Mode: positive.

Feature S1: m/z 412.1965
161.0810 100 C7H13O4+
377.1603 99 C20H25O7+
143.0704 81 C7H11O3+
359.1494 63 C20H23O6+
331.1544 60 C19H23O5+
395.1710 52 C20H27O8+
313.1439 45 C19H21O4+
377.1219 36
349.1654 34 C19H25O6+
99.0441 31 C5H7O2+
285.1489 29 C18H21O3+
111.0441 29 C6H7O2+
395.1327 28
349.1277 26 C18H21O7+
341.1390 25 C20H21O5+
85.0286 24 C4H5O2+
331.1174 23 C18H19O6+
303.1594 19 C18H23O4+
-> C20H30NO8+; most likely C20H26O8 as [M+NH4]+. No structure assigned. RT = 5.2 min

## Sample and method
Source given for the study: environmental samples
Mass spectrometer: Q Exactive
Preparation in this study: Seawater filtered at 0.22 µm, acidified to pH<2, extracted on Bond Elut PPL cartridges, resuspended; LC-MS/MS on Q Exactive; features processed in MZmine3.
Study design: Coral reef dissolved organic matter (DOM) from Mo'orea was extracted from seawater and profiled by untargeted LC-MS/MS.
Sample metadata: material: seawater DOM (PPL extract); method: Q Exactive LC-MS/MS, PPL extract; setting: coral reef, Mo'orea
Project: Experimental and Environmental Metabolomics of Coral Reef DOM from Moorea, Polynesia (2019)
